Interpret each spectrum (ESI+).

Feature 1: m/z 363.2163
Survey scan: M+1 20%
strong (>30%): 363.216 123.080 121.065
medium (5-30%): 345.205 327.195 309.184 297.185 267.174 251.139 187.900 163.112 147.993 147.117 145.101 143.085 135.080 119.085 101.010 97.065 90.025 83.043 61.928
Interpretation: Composition C21H31O5+; not identified further. Class: Steroids and steroid derivatives. Retention 10.1 min. Collision energy 35.
Peak formulas, by exact mass: m/z 97.065 C6H9O+ | m/z 119.085 C9H11+ | m/z 121.065 C8H9O+ | m/z 123.080 C8H11O+ | m/z 135.080 C9H11O+ | m/z 143.085 C11H11+ | m/z 145.101 C11H13+ | m/z 147.117 C11H15+ | m/z 163.112 C11H15O+ | m/z 267.174 C19H23O+ (C2H8O4 lost) | m/z 297.185 C20H25O2+ (CH6O3 lost) | m/z 309.184 C21H25O2+ (3 H2O lost) | m/z 327.195 C21H27O3+ (2 H2O lost) | m/z 363.216 C21H31O5+ (precursor)

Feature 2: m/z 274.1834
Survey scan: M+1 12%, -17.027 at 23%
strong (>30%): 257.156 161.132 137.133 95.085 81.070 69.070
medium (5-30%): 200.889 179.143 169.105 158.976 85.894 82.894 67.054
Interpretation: Ion formula probably C14H28NO2S+. Retention 10.1 min. Collision energy 35.
Peak formulas, by exact mass: m/z 67.054 C5H7+ | m/z 69.070 C5H9+ | m/z 81.070 C6H9+ | m/z 95.085 C7H11+ | m/z 137.133 C10H17+ | m/z 161.132 C12H17+ | m/z 169.105 C10H17S+ | m/z 179.143 C12H19O+ (C2H9NOS lost) | m/z 257.156 C14H25O2S+ (NH3 lost)

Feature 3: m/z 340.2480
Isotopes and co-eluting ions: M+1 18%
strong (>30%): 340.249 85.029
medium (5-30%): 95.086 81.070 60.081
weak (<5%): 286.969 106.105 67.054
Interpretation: Composition C19H34NO4+; not identified further. Retention 10.1 min. Collision energy 35.
Peak formulas, by exact mass: m/z 60.081 C3H10N+ | m/z 67.054 C5H7+ | m/z 81.070 C6H9+ | m/z 85.029 C4H5O2+ | m/z 95.086 C7H11+ | m/z 340.249 C19H34NO4+ (precursor)

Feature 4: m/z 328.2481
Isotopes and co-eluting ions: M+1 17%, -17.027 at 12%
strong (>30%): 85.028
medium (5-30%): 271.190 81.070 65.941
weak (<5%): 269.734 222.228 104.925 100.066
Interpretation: Composition C18H34NO4+; not identified further. Retention 10.1 min. Collision energy 35.
Peak formulas, by exact mass: m/z 81.070 C6H9+ | m/z 85.028 C4H5O2+ | m/z 271.190 C15H27O4+ (C3H7N lost)

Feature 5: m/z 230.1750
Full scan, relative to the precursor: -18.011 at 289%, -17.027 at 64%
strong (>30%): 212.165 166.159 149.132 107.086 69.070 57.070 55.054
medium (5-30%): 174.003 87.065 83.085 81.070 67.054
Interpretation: Ion C12H24NO3+, likely [M+H]+ of C12H23NO3; structure open. Retention 10.1 min. Collision energy 35.
Peak formulas, by exact mass: m/z 55.054 C4H7+ | m/z 57.070 C4H9+ | m/z 67.054 C5H7+ | m/z 69.070 C5H9+ | m/z 81.070 C6H9+ | m/z 83.085 C6H11+ | m/z 107.086 C8H11+ | m/z 149.132 C11H17+ (CH7NO3 lost) | m/z 166.159 C11H20N+ (CH2O2 + H2O lost) | m/z 212.165 C12H22NO2+ (H2O lost)

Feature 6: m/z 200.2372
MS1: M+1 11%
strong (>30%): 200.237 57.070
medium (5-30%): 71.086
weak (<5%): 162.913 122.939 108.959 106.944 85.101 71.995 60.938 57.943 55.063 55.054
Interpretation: Composition C13H30N+; not identified further. Class: Organonitrogen compounds. Retention 10.2 min. Collision energy 35.
Peak formulas, by exact mass: m/z 57.070 C4H9+ | m/z 71.086 C5H11+ | m/z 85.101 C6H13+ | m/z 200.237 C13H30N+ (precursor)

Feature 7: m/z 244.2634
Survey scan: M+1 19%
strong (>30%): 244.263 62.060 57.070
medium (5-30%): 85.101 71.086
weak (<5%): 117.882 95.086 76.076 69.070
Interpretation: Composition C15H34NO+; not identified further. Retention 10.2 min. Collision energy 35.
Peak formulas, by exact mass: m/z 57.070 C4H9+ | m/z 62.060 C2H8NO+ | m/z 71.086 C5H11+ | m/z 85.101 C6H13+ | m/z 244.263 C15H34NO+ (precursor)

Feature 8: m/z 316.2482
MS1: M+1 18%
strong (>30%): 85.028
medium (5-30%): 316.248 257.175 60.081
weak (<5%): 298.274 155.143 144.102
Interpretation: CAR 10:0, C17H33NO4, [M+H]+ (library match). Belongs to acylcarnitine. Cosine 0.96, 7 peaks. Retention 10.2 min. Collision energy 35.
Peak formulas, by exact mass: m/z 60.081 C3H10N+ | m/z 85.028 C4H5O2+ | m/z 144.102 C7H14NO2+ | m/z 155.143 C10H19O+ | m/z 257.175 C14H25O4+ (C3H9N lost) | m/z 316.248 C17H34NO4+ (precursor)

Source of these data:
Acquired on: Thermo Orbitrap ID-X tribrid
Run type: pooled QC
Sample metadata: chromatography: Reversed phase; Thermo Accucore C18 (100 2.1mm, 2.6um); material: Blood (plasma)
Project: Metabolomics of COVID patients
Repository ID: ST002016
